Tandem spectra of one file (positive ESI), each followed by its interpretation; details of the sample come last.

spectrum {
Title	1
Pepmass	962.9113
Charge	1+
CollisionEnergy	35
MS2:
691.661 Th, 999 C45H87O4+;
689.643 Th, 898 C45H85O4+;
663.627 Th, 675 C43H83O4+;
577.519 Th, 532 C37H69O4+;
549.486 Th, 440 C35H65O4+;
717.678 Th, 350;
905.896 Th, 296;
826.536 Th, 281;
930.611 Th, 265;
259.025 Th, 262;
165.170 Th, 233
}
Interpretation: Ion formula C61H120NO6+; adduct and structure open. Class: Glycerolipids. Estimated probability 0.99. Elutes at 14.8 min.

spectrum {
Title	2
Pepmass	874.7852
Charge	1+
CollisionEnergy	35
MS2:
575.504 Th, 999 C37H67O4+;
601.519 Th, 522 C39H69O4+;
577.519 Th, 442 C37H69O4+;
603.535 Th, 420 C39H71O4+;
691.257 Th, 171;
711.330 Th, 166;
639.851 Th, 161;
556.581 Th, 155 C39H74N+;
576.292 Th, 154;
299.261 Th, 151 C21H33N+•;
530.798 Th, 144;
383.958 Th, 141;
641.753 Th, 140;
515.946 Th, 136
}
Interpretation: Level 3: TG 52:3 | C55H100O6 | [M+NH4]+. Elutes at 14.9 min.

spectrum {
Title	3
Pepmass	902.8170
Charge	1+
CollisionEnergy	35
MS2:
603.535 Th, 999 C39H71O4+;
133.086 Th, 270;
318.791 Th, 136;
513.824 Th, 122;
188.989 Th, 108;
110.917 Th, 92;
122.900 Th, 82;
97.908 Th, 53;
99.092 Th, 52
}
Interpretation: Tentative composition C57H108NO6+. Elutes at 14.9 min.

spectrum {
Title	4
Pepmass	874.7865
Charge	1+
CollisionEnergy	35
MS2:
575.503 Th, 999 C37H67O4+;
577.518 Th, 495 C37H69O4+;
601.518 Th, 440 C39H69O4+;
603.535 Th, 389 C39H71O4+;
873.181 Th, 116;
671.883 Th, 109;
571.640 Th, 108;
181.803 Th, 107;
162.975 Th, 107;
407.281 Th, 107;
805.537 Th, 102;
307.924 Th, 101;
142.919 Th, 85
}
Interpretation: Level 3: TG 52:3 | C55H100O6 | [M+NH4]+. Sum composition; the individual chains are not resolved. Elutes at 15.0 min.

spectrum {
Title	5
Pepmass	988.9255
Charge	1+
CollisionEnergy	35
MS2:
689.644 Th, 999 C45H85O4+;
603.534 Th, 521 C39H71O4+;
646.327 Th, 207;
424.183 Th, 178;
335.417 Th, 169;
198.972 Th, 164;
257.804 Th, 157;
167.094 Th, 135 C9H13NO2+•;
131.160 Th, 127;
117.108 Th, 120;
124.988 Th, 105;
125.845 Th, 105
}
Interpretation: triacylglycerol; TG 60:2; C63H118O6; [M+NH4]+. Only the total of carbons and double bonds is known. Elutes at 14.8 min.

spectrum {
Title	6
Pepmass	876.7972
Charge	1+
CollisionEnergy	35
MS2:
577.519 Th, 999 C37H69O4+;
876.796 Th, 679 C55H106NO6+ (precursor);
603.535 Th, 607 C39H71O4+;
133.086 Th, 297;
859.633 Th, 171;
859.715 Th, 146;
640.526 Th, 132;
354.840 Th, 124;
242.920 Th, 118;
121.101 Th, 111 C9H13+;
109.101 Th, 108 C8H13+;
138.935 Th, 86
}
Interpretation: C55H106NO6+; most likely C55H102O6 as [M+NH4]+. No structure assigned. Class: Glycerolipids. Estimated probability 0.91. Elutes at 14.9 min.

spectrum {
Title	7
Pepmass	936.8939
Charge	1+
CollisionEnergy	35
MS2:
663.630 Th, 999 C43H83O4+;
551.505 Th, 406 C35H67O4+;
890.301 Th, 224;
691.657 Th, 213 C45H87O4+;
635.598 Th, 199 C41H79O4+;
346.261 Th, 190;
400.216 Th, 189;
301.149 Th, 177;
311.840 Th, 177;
871.480 Th, 175;
365.015 Th, 171;
306.822 Th, 161;
221.839 Th, 155;
165.136 Th, 145
}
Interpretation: Lipid: TG 56:0 (C59H114O6, [M+NH4]+). Elutes at 14.9 min.

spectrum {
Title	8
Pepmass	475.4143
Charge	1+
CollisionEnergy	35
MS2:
107.049 Th, 999 C7H7O+;
149.060 Th, 342 C9H9O2+;
350.750 Th, 157;
169.061 Th, 149;
163.112 Th, 144 C11H15O+;
203.855 Th, 143
}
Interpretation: C31H55O3+; most likely C31H54O3 as [M+H]+. No structure assigned. Class: Fatty Acyls. Estimated probability 0.94. Elutes at 14.9 min.
Chance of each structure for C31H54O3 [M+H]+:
  octadecyl 3-(3-tert-butyl-4-hydroxyphenyl)propanoate, CCCCCCCCCCCCCCCCCCOC(=O)CCc1ccc(O)c(C(C)(C)C)c1: 53%
  tetradecyl 3-(3,5-ditert-butyl-4-hydroxyphenyl)propanoate, CCCCCCCCCCCCCCOC(=O)CCc1cc(C(C)(C)C)c(O)c(C(C)(C)C)c1: 4%
  other: 43%

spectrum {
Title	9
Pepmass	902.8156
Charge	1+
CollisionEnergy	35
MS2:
603.534 Th, 999 C39H71O4+;
133.086 Th, 145;
601.516 Th, 139 C39H69O4+;
661.159 Th, 115;
828.415 Th, 115;
164.864 Th, 84;
107.089 Th, 60
}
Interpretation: Lipid: TG 54:3 (C57H104O6, [M+NH4]+). Elutes at 14.9 min.

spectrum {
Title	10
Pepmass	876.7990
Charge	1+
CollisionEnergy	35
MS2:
577.519 Th, 999 C37H69O4+;
603.535 Th, 553 C39H71O4+;
133.086 Th, 409;
859.633 Th, 247;
876.806 Th, 210 C55H106NO6+ (precursor);
95.085 Th, 158 C7H11+;
769.437 Th, 155;
808.345 Th, 145;
177.112 Th, 143;
785.027 Th, 140;
486.656 Th, 135;
436.858 Th, 135;
491.684 Th, 124;
210.261 Th, 121
}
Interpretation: C55H106NO6+; most likely C55H102O6 as [M+NH4]+. No structure assigned. Class: Glycerolipids. Estimated probability 0.99. Elutes at 15.0 min.

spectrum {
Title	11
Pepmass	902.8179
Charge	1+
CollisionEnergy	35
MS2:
603.534 Th, 999 C39H71O4+;
766.594 Th, 237;
502.178 Th, 196;
412.996 Th, 195;
469.961 Th, 189;
555.934 Th, 170;
390.247 Th, 169;
365.690 Th, 164;
450.399 Th, 162;
133.086 Th, 152;
431.689 Th, 149;
137.958 Th, 122
}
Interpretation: [M+NH4]+ of TG 54:3, C57H104O6 (rule-based lipid annotation). Elutes at 15.0 min.

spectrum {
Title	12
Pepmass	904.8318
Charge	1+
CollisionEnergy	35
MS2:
133.086 Th, 999;
177.112 Th, 643;
605.548 Th, 637 C39H73O4+;
603.532 Th, 493 C39H71O4+;
887.664 Th, 416;
341.341 Th, 284 C22H45O2+;
385.369 Th, 243 C24H49O3+;
702.503 Th, 239;
895.255 Th, 231;
790.739 Th, 229;
221.138 Th, 184;
144.007 Th, 175;
105.037 Th, 136
}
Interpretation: Level 3: TG 54:2 | C57H106O6 | [M+NH4]+. Elutes at 14.8 min.

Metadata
Species: Homo sapiens
Instrument: Obitrap ID-X Tribrid
Study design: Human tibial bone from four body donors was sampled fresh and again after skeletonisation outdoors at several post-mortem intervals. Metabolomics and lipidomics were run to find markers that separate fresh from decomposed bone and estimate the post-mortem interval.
Decomposition stage: Skeletonised
Material: tibial bone
Time: 834 days post-mortem
Clinical group: deceased body donor
Method: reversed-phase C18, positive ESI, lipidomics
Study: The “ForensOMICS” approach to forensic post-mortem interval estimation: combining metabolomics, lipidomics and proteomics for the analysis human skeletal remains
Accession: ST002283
